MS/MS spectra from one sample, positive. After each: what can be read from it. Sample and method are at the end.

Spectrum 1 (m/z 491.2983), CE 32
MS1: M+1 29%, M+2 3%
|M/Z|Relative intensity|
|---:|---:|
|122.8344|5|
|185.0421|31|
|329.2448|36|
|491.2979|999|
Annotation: The ion is C26H44NaO7+. (p = 0.98). Retention time: 15.7 min.
Assigned peaks: m/z 185.0421 C6H10NaO5+; m/z 329.2448 C20H34NaO2+; m/z 491.2979 C26H44NaO7+ (precursor)

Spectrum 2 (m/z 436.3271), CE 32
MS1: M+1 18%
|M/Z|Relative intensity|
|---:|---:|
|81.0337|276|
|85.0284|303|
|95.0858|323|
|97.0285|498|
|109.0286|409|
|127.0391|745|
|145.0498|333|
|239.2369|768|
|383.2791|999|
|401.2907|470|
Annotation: C22H46NO7+; most likely C22H42O7 as [M+NH4]+. No structure assigned. (p = 0.99). Retention time: 15.8 min.
Assigned peaks: m/z 81.0337 C5H5O+; m/z 85.0284 C4H5O2+; m/z 95.0858 C7H11+; m/z 97.0285 C5H5O2+; m/z 109.0286 C6H5O2+; m/z 127.0391 C6H7O3+; m/z 145.0498 C6H9O4+; m/z 239.2369 C16H31O+; m/z 383.2791 C22H39O5+; m/z 401.2907 C22H41O6+
Chance of each structure for C22H42O7 [M+NH4]+: CCCCCCCCCCCCCCCC(=O)OCC1OC(O)C(O)C(O)C1O, p=0.08; CCCCCCCCCCCCCCCC(=O)OC1C(O)C(O)C(O)C(O)C1O, p=0.03; other, p=0.89

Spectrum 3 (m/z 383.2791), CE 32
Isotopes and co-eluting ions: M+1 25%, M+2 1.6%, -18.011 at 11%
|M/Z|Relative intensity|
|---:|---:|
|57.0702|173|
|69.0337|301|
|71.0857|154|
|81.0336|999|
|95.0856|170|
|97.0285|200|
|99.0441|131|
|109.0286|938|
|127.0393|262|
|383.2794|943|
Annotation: The ion is C22H39O5+. (p = 0.99). Retention time: 15.8 min.
Assigned peaks: m/z 57.0702 C4H9+; m/z 69.0337 C4H5O+; m/z 71.0857 C5H11+; m/z 81.0336 C5H5O+; m/z 95.0856 C7H11+; m/z 97.0285 C5H5O2+; m/z 99.0441 C5H7O2+; m/z 109.0286 C6H5O2+; m/z 127.0393 C6H7O3+; m/z 383.2794 C22H39O5+ (precursor)

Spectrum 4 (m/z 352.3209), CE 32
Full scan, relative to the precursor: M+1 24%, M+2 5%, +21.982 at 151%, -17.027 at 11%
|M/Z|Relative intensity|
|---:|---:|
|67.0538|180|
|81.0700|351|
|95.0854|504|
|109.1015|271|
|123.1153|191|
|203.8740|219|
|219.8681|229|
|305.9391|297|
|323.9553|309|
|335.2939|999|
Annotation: The ion is C22H42NO2+. (p = 0.97). Retention time: 15.8 min.
Assigned peaks: m/z 67.0538 C5H7+; m/z 81.0700 C6H9+; m/z 95.0854 C7H11+; m/z 109.1015 C8H13+; m/z 335.2939 C22H39O2+

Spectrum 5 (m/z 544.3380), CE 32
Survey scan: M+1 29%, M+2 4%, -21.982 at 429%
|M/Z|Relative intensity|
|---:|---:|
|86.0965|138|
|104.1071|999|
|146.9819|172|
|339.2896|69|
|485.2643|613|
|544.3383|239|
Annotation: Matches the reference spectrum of LPC 18:1: C26H52NO7P, ion [M+Na]+. Double-bond position and branching are not determined. Retention time: 15.8 min.
Assigned peaks: m/z 86.0965 C5H12N+; m/z 104.1071 C5H14NO+; m/z 146.9819 C2H5NaO4P+; m/z 339.2896 C21H39O3+; m/z 485.2643 C23H43NaO7P+; m/z 544.3383 C26H52NNaO7P+ (precursor)

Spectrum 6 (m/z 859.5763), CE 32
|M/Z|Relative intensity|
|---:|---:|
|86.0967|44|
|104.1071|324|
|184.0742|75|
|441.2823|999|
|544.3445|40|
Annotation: C44H84NaO14+; most likely C22H42O7 as [2M+Na]+. No structure assigned. Another ion of the same compound would help confirm this. (p = 0.92). Retention time: 15.8 min.
Assigned peaks: m/z 441.2823 C22H42NaO7+

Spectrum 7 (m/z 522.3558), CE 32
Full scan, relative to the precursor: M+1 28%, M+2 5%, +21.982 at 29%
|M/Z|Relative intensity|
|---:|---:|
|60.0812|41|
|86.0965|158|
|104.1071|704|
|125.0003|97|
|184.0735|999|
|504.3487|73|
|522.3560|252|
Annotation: LPC 18:1, C26H52NO7P, [M+H]+; lysophosphatidylcholine by its class-specific fragments. Retention time: 15.9 min.
Assigned peaks: m/z 60.0812 C3H10N+; m/z 86.0965 C5H12N+; m/z 104.1071 C5H14NO+; m/z 125.0003 C2H6O4P+; m/z 184.0735 C5H15NO4P+; m/z 522.3560 C26H53NO7P+ (precursor)

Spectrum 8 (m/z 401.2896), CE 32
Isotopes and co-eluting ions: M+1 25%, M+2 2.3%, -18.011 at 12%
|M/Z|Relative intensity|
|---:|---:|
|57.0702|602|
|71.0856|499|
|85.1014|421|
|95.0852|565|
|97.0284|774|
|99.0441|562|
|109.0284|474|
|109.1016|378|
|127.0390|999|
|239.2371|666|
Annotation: The ion is C22H41O6+. (p = 1.00). Retention time: 15.9 min.
Assigned peaks: m/z 57.0702 C4H9+; m/z 71.0856 C5H11+; m/z 85.1014 C6H13+; m/z 95.0852 C7H11+; m/z 97.0284 C5H5O2+; m/z 99.0441 C5H7O2+; m/z 109.0284 C6H5O2+; m/z 109.1016 C8H13+; m/z 127.0390 C6H7O3+; m/z 239.2371 C16H31O+

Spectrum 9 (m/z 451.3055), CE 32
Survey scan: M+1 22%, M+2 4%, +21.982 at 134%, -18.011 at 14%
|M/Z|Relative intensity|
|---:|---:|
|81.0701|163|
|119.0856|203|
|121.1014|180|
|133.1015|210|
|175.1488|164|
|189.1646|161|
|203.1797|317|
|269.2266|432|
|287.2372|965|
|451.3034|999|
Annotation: Ion formula probably C26H43O6+. Class: Fatty Acyls. (p = 0.90). Retention time: 15.9 min.
Assigned peaks: m/z 81.0701 C6H9+; m/z 119.0856 C9H11+; m/z 121.1014 C9H13+; m/z 133.1015 C10H13+; m/z 175.1488 C13H19+; m/z 189.1646 C14H21+; m/z 203.1797 C15H23+; m/z 269.2266 C20H29+; m/z 287.2372 C20H31O+; m/z 451.3034 C26H43O6+ (precursor)

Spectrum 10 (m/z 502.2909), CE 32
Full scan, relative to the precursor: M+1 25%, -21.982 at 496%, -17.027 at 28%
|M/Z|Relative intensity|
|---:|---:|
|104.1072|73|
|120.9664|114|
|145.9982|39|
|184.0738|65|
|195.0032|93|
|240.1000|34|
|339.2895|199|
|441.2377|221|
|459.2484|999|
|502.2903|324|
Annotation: C23H46NO7P, seen as [M+Na]+: LPE 18:1. The chain is known only by its carbons and double bonds. (lysophosphatidylethanolamine). Retention time: 15.9 min.
Assigned peaks: m/z 145.9982 C2H6NNaO3P+; m/z 195.0032 C3H9NaO6P+; m/z 339.2895 C21H39O3+; m/z 441.2377 C21H39NaO6P+; m/z 459.2484 C21H41NaO7P+; m/z 502.2903 C23H46NNaO7P+ (precursor)

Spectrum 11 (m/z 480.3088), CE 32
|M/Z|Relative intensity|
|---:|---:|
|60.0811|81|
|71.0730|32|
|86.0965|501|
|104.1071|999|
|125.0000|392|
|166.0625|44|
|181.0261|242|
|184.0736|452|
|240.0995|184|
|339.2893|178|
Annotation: The ion is C23H47NO7P+. Class: Glycerophospholipids. (p = 1.00). Retention time: 15.9 min.
Assigned peaks: m/z 60.0811 C3H10N+; m/z 86.0965 C5H12N+; m/z 104.1071 C5H14NO+; m/z 125.0000 C2H6O4P+; m/z 166.0625 C5H13NO3P+; m/z 181.0261 C5H10O5P+; m/z 184.0736 C5H15NO4P+; m/z 240.0995 C8H19NO5P+; m/z 339.2893 C21H39O3+

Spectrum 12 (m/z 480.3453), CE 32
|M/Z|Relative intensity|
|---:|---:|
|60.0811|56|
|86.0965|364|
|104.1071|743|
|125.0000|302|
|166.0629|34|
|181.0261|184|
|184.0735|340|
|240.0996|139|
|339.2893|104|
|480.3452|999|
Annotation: The ion is C24H51NO6P+. Class: Glycerophospholipids. (p = 1.00). Retention time: 15.9 min.
Assigned peaks: m/z 60.0811 C3H10N+; m/z 86.0965 C5H12N+; m/z 104.1071 C5H14NO+; m/z 125.0000 C2H6O4P+; m/z 166.0629 C5H13NO3P+; m/z 181.0261 C5H10O5P+; m/z 184.0735 C5H15NO4P+; m/z 240.0996 C8H19NO5P+; m/z 339.2893 C21H39O3+; m/z 480.3452 C24H51NO6P+ (precursor)

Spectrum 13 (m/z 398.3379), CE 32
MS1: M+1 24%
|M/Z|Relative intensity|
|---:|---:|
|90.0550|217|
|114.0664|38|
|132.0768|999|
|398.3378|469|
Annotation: C22H44N3O3+; most likely C22H43N3O3 as [M+H]+. No structure assigned. Class: Carboxylic acids and derivatives. (p = 0.98). Retention time: 15.9 min.
Assigned peaks: m/z 90.0550 C3H8NO2+; m/z 132.0768 C4H10N3O2+; m/z 398.3378 C22H44N3O3+ (precursor)
Chance of each structure for C22H43N3O3 [M+H]+: 2-[methyl-(N-octadecanoylcarbamimidoyl)amino]acetic acid, CCCCCCCCCCCCCCCCCC(=O)NC(=N)N(C)CC(=O)O, p=0.10; other, p=0.90

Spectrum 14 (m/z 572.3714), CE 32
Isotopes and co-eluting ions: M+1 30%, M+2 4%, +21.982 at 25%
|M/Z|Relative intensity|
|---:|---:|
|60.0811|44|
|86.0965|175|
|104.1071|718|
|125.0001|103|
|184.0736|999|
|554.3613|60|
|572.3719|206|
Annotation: LPC 22:4, C30H54NO7P, [M+H]+; lysophosphatidylcholine by its class-specific fragments. Retention time: 16.0 min.
Assigned peaks: m/z 60.0811 C3H10N+; m/z 86.0965 C5H12N+; m/z 104.1071 C5H14NO+; m/z 125.0001 C2H6O4P+; m/z 184.0736 C5H15NO4P+; m/z 554.3613 C30H53NO6P+; m/z 572.3719 C30H55NO7P+ (precursor)

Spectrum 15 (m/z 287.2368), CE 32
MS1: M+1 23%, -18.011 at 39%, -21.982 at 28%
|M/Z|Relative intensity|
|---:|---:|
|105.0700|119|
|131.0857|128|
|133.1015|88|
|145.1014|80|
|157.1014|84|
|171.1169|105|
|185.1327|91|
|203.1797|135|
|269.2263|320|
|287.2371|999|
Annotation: The ion is C20H31O+. (p = 1.00). Retention time: 16.0 min.
Assigned peaks: m/z 105.0700 C8H9+; m/z 131.0857 C10H11+; m/z 133.1015 C10H13+; m/z 145.1014 C11H13+; m/z 157.1014 C12H13+; m/z 171.1169 C13H15+; m/z 185.1327 C14H17+; m/z 203.1797 C15H23+; m/z 269.2263 C20H29+; m/z 287.2371 C20H31O+ (precursor)

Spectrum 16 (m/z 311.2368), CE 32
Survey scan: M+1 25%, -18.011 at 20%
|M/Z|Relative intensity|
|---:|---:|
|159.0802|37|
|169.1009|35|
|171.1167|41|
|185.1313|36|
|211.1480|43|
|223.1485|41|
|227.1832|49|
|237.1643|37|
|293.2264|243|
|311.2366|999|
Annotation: The ion is C22H31O+. (p = 0.99). Retention time: 16.0 min.
Assigned peaks: m/z 159.0802 C11H11O+; m/z 169.1009 C13H13+; m/z 171.1167 C13H15+; m/z 211.1480 C16H19+; m/z 223.1485 C17H19+; m/z 237.1643 C18H21+; m/z 293.2264 C22H29+; m/z 311.2366 C22H31O+ (precursor)

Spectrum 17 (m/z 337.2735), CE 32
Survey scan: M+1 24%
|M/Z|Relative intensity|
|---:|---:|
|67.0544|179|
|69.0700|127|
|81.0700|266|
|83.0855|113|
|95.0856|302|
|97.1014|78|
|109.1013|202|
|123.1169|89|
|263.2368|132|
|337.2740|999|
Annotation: The ion is C21H37O3+. (p = 1.00). Retention time: 16.0 min.
Assigned peaks: m/z 67.0544 C5H7+; m/z 69.0700 C5H9+; m/z 81.0700 C6H9+; m/z 83.0855 C6H11+; m/z 95.0856 C7H11+; m/z 97.1014 C7H13+; m/z 109.1013 C8H13+; m/z 123.1169 C9H15+; m/z 263.2368 C18H31O+; m/z 337.2740 C21H37O3+ (precursor)

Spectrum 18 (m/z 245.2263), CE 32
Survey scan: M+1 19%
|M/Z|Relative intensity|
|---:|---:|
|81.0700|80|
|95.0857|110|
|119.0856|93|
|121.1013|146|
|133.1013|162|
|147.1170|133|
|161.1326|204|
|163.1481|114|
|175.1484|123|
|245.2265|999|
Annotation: The ion is C18H29+. Possibly formed in the source. (p = 1.00). Retention time: 16.0 min.
Assigned peaks: m/z 81.0700 C6H9+; m/z 95.0857 C7H11+; m/z 119.0856 C9H11+; m/z 121.1013 C9H13+; m/z 133.1013 C10H13+; m/z 147.1170 C11H15+; m/z 161.1326 C12H17+; m/z 163.1481 C12H19+; m/z 175.1484 C13H19+; m/z 245.2265 C18H29+ (precursor)

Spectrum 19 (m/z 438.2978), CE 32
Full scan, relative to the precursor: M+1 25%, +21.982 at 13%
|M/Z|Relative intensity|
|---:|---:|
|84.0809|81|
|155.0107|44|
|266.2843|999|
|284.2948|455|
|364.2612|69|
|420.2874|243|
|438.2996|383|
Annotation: LPE O-16:1, C21H44NO6P, [M+H]+ (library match). Retention time: 16.0 min.
Assigned peaks: m/z 84.0809 C5H10N+; m/z 155.0107 C3H8O5P+; m/z 266.2843 C18H36N+; m/z 284.2948 C18H38NO+; m/z 364.2612 C18H39NO4P+; m/z 420.2874 C21H43NO5P+; m/z 438.2996 C21H45NO6P+ (precursor)

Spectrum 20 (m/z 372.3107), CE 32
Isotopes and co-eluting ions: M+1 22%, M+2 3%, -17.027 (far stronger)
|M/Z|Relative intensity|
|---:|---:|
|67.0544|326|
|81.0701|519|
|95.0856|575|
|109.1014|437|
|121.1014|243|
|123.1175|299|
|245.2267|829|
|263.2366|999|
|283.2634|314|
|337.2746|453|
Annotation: C21H38O4, [M+NH4]+: MG 18:2 or an isomer (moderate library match). Retention time: 16.0 min.
Assigned peaks: m/z 81.0701 C6H9+; m/z 95.0856 C7H11+; m/z 109.1014 C8H13+; m/z 121.1014 C9H13+; m/z 123.1175 C9H15+; m/z 245.2267 C18H29+; m/z 263.2366 C18H31O+; m/z 337.2746 C21H37O3+

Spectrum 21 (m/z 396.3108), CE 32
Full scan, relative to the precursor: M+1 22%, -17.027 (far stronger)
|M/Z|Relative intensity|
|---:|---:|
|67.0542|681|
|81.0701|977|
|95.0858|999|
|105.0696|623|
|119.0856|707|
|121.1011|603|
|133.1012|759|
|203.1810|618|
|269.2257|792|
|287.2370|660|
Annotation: The ion is C23H42NO4+. (p = 0.99). Retention time: 16.0 min.
Assigned peaks: m/z 67.0542 C5H7+; m/z 81.0701 C6H9+; m/z 95.0858 C7H11+; m/z 105.0696 C8H9+; m/z 119.0856 C9H11+; m/z 121.1011 C9H13+; m/z 133.1012 C10H13+; m/z 269.2257 C20H29+; m/z 287.2370 C20H31O+

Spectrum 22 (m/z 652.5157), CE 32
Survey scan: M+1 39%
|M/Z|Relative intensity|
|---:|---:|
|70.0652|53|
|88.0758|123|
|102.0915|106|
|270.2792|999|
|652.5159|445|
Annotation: Formula C38H69NO7 ([M+H]+), rings plus double bonds: 5. No structure assigned. Retention time: 16.0 min.
Assigned peaks: m/z 70.0652 C4H8N+; m/z 88.0758 C4H10NO+; m/z 102.0915 C5H12NO+; m/z 270.2792 C17H36NO+; m/z 652.5159 C38H70NO7+ (precursor)

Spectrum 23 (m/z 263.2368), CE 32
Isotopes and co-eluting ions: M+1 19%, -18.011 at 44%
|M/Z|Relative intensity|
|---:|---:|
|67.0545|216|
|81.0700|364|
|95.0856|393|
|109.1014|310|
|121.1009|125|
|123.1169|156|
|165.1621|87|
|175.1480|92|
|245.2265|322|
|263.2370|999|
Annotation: The ion is C18H31O+. (p = 1.00). Retention time: 16.0 min.
Assigned peaks: m/z 67.0545 C5H7+; m/z 81.0700 C6H9+; m/z 95.0856 C7H11+; m/z 109.1014 C8H13+; m/z 121.1009 C9H13+; m/z 123.1169 C9H15+; m/z 175.1480 C13H19+; m/z 245.2265 C18H29+; m/z 263.2370 C18H31O+ (precursor)

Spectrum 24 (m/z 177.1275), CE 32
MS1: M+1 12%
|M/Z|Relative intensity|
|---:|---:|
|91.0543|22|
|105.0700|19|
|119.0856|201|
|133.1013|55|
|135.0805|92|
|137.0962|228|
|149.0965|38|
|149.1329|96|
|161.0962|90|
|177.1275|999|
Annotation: The ion is C12H17O+. (p = 0.98). Retention time: 16.0 min.
Assigned peaks: m/z 91.0543 C7H7+; m/z 105.0700 C8H9+; m/z 119.0856 C9H11+; m/z 133.1013 C10H13+; m/z 135.0805 C9H11O+; m/z 137.0962 C9H13O+; m/z 149.0965 C10H13O+; m/z 149.1329 C11H17+; m/z 161.0962 C11H13O+; m/z 177.1275 C12H17O+ (precursor)

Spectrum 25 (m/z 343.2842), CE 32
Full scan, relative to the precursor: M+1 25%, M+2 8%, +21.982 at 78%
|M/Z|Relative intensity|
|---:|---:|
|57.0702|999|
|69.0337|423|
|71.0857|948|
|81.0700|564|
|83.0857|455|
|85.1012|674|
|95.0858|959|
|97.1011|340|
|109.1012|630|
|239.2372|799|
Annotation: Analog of MG 16:0; mass difference +12.0000, +C. Likely C20H38O4, observed as [M+H]+. Treat the relationship as a lead only. Retention time: 16.0 min.
Assigned peaks: m/z 57.0702 C4H9+; m/z 69.0337 C4H5O+; m/z 71.0857 C5H11+; m/z 81.0700 C6H9+; m/z 83.0857 C6H11+; m/z 85.1012 C6H13+; m/z 95.0858 C7H11+; m/z 97.1011 C7H13+; m/z 109.1012 C8H13+; m/z 239.2372 C16H31O+

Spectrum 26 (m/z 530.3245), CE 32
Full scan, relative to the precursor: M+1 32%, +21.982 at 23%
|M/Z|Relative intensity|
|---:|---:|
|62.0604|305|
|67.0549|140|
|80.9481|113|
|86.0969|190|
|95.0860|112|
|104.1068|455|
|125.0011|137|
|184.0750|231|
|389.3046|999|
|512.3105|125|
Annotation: The ion is C27H49NO7P+. Class: Glycerophospholipids. (p = 0.97). Retention time: 16.0 min.
Assigned peaks: m/z 62.0604 C2H8NO+; m/z 67.0549 C5H7+; m/z 86.0969 C5H12N+; m/z 95.0860 C7H11+; m/z 104.1068 C5H14NO+; m/z 184.0750 C12H10NO+; m/z 389.3046 C25H41O3+

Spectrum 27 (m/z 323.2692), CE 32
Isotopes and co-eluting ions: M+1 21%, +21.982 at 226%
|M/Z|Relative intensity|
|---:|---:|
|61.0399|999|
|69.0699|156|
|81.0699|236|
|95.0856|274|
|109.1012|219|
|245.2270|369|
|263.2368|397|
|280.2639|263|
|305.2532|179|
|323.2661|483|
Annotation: Level 4: C19H34N2O2 | [M+H]+. Retention time: 16.0 min.
Assigned peaks: m/z 69.0699 C5H9+; m/z 81.0699 C6H9+; m/z 95.0856 C7H11+; m/z 109.1012 C8H13+; m/z 245.2270 C18H29+; m/z 263.2368 C18H31O+; m/z 280.2639 C18H34NO+; m/z 323.2661 C19H35N2O2+ (precursor)

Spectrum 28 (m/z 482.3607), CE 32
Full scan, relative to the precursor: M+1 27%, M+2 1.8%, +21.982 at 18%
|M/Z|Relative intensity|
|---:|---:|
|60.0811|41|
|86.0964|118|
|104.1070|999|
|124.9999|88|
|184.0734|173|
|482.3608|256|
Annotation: LPC O-16:0, C24H52NO6P, [M+H]+ (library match). Retention time: 16.0 min.
Assigned peaks: m/z 60.0811 C3H10N+; m/z 86.0964 C5H12N+; m/z 104.1070 C5H14NO+; m/z 124.9999 C2H6O4P+; m/z 184.0734 C5H15NO4P+; m/z 482.3608 C24H53NO6P+ (precursor)

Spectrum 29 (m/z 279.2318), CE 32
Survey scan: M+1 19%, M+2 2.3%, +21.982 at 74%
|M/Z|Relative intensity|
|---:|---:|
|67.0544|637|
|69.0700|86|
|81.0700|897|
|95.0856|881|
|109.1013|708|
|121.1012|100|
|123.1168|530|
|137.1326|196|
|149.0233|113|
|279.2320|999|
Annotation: The ion is C18H31O2+. Class: Fatty Acyls. Possibly formed in the source. (p = 1.00). Retention time: 16.0 min.
Assigned peaks: m/z 67.0544 C5H7+; m/z 69.0700 C5H9+; m/z 81.0700 C6H9+; m/z 95.0856 C7H11+; m/z 109.1013 C8H13+; m/z 121.1012 C9H13+; m/z 123.1168 C9H15+; m/z 137.1326 C10H17+; m/z 279.2320 C18H31O2+ (precursor)

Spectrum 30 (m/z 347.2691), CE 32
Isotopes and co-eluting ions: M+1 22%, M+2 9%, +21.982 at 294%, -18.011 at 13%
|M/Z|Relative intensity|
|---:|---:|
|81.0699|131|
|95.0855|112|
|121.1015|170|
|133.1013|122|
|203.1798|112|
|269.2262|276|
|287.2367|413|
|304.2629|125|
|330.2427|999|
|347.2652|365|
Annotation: C21H35N2O2+; most likely C21H34N2O2 as [M+H]+. No structure assigned. (p = 0.87). Retention time: 16.0 min.
Assigned peaks: m/z 81.0699 C6H9+; m/z 95.0855 C7H11+; m/z 121.1015 C9H13+; m/z 133.1013 C10H13+; m/z 203.1798 C15H23+; m/z 269.2262 C20H29+; m/z 287.2367 C20H31O+; m/z 304.2629 C20H34NO+; m/z 330.2427 C21H32NO2+
Chance of each structure for C21H34N2O2 [M+H]+: CCCCCC=CCC=CCC=CCC=CCCCC(=O)NC(N)=O (in silico), p=0.19; other, p=0.81

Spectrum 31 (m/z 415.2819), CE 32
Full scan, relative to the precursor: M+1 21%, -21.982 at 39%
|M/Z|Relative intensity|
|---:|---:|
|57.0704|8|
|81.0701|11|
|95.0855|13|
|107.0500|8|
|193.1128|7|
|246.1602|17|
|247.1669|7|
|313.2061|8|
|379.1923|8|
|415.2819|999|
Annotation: C24H40NaO4+; most likely C24H40O4 as [M+Na]+. No structure assigned. (p = 0.91). Retention time: 16.0 min.
Assigned peaks: m/z 57.0704 C4H9+; m/z 81.0701 C6H9+; m/z 95.0855 C7H11+; m/z 107.0500 C7H7O+; m/z 247.1669 C14H24NaO2+; m/z 415.2819 C24H40NaO4+ (precursor)
Chance of each structure for C24H40O4 [M+Na]+: 4-hydroxy-6-(2-oxononadecyl)pyran-2-one, CCCCCCCCCCCCCCCCCC(=O)Cc1cc(O)cc(=O)o1, p=0.33; 3,6-dihydroxy-2-[(Z)-octadec-10-enoyl]cyclohex-2-en-1-one, CCCCCCCC=CCCCCCCCCC(=O)C1=C(O)CCC(O)C1=O, p=0.10; other, p=0.57

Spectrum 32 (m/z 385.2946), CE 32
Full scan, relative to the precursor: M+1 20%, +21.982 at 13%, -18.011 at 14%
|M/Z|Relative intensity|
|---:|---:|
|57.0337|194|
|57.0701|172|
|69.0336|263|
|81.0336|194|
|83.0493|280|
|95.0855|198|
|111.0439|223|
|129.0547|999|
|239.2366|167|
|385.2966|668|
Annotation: The ion is C22H41O5+. Class: Fatty Acyls. (p = 1.00). Retention time: 16.1 min.
Assigned peaks: m/z 57.0337 C3H5O+; m/z 57.0701 C4H9+; m/z 69.0336 C4H5O+; m/z 81.0336 C5H5O+; m/z 83.0493 C5H7O+; m/z 95.0855 C7H11+; m/z 111.0439 C6H7O2+; m/z 129.0547 C6H9O3+; m/z 239.2366 C16H31O+; m/z 385.2966 C22H41O5+ (precursor)

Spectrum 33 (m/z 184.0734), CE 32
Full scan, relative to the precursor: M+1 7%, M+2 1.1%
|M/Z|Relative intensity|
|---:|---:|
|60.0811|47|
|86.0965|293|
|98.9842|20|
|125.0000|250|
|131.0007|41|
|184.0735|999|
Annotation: The ion is C5H15NO4P+. Possibly formed in the source. (p = 1.00). Retention time: 16.1 min.
Assigned peaks: m/z 60.0811 C3H10N+; m/z 86.0965 C5H12N+; m/z 98.9842 H4O4P+; m/z 125.0000 C2H6O4P+; m/z 184.0735 C5H15NO4P+ (precursor)

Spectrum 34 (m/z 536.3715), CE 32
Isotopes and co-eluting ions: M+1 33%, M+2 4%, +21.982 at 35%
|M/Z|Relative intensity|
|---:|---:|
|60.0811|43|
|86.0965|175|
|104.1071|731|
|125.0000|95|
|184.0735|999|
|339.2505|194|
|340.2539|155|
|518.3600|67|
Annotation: Lipid: LPC 19:1 (C27H54NO7P, [M+H]+). Double-bond position and branching are not determined. Retention time: 16.1 min.
Assigned peaks: m/z 60.0811 C3H10N+; m/z 86.0965 C5H12N+; m/z 104.1071 C5H14NO+; m/z 125.0000 C2H6O4P+; m/z 184.0735 C5H15NO4P+; m/z 518.3600 C27H53NO6P+

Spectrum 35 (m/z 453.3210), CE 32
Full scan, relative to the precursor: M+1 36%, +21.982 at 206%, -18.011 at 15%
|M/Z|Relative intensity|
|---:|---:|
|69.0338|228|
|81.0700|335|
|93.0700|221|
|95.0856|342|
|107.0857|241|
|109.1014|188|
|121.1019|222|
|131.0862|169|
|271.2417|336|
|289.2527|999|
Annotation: The ion is C26H45O6+. (p = 0.98). Retention time: 16.1 min.
Assigned peaks: m/z 69.0338 C4H5O+; m/z 81.0700 C6H9+; m/z 93.0700 C7H9+; m/z 95.0856 C7H11+; m/z 107.0857 C8H11+; m/z 109.1014 C8H13+; m/z 121.1019 C9H13+; m/z 131.0862 C10H11+; m/z 271.2417 C20H31+; m/z 289.2527 C20H33O+

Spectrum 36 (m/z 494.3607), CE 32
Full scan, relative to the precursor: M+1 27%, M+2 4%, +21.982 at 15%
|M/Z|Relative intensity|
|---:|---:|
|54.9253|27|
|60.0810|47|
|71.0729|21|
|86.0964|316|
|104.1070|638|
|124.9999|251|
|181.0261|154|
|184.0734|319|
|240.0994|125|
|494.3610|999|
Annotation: Lipid LPC O-17:1 (C25H52NO6P, [M+H]+); chains and positions are not fixed. (p = 0.98). Retention time: 16.2 min.
Assigned peaks: m/z 60.0810 C3H10N+; m/z 86.0964 C5H12N+; m/z 104.1070 C5H14NO+; m/z 124.9999 C2H6O4P+; m/z 181.0261 C5H10O5P+; m/z 184.0734 C5H15NO4P+; m/z 240.0994 C8H19NO5P+; m/z 494.3610 C25H53NO6P+ (precursor)

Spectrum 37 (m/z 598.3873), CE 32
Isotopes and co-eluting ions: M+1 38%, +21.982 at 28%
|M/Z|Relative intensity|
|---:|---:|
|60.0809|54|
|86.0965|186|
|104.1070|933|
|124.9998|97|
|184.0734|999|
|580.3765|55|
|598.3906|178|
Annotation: Level 3: LPC 24:5 | C32H56NO7P | [M+H]+. Retention time: 16.2 min.
Assigned peaks: m/z 60.0809 C3H10N+; m/z 86.0965 C5H12N+; m/z 104.1070 C5H14NO+; m/z 124.9998 C2H6O4P+; m/z 184.0734 C5H15NO4P+; m/z 580.3765 C32H55NO6P+; m/z 598.3906 C32H57NO7P+ (precursor)

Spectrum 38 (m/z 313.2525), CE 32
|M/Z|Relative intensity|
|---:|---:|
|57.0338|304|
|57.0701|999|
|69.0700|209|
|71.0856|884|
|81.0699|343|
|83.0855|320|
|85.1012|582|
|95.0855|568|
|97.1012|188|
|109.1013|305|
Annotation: The ion is C22H33O+. (p = 0.99). Retention time: 16.2 min.
Assigned peaks: m/z 57.0338 C3H5O+; m/z 57.0701 C4H9+; m/z 69.0700 C5H9+; m/z 71.0856 C5H11+; m/z 81.0699 C6H9+; m/z 83.0855 C6H11+; m/z 85.1012 C6H13+; m/z 95.0855 C7H11+; m/z 97.1012 C7H13+; m/z 109.1013 C8H13+

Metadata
Source: Homo sapiens
Instrument: Thermo Q Exactive HF-X Orbitrap
Run type: standard
Material: NIST SRM 1950 blood plasma
This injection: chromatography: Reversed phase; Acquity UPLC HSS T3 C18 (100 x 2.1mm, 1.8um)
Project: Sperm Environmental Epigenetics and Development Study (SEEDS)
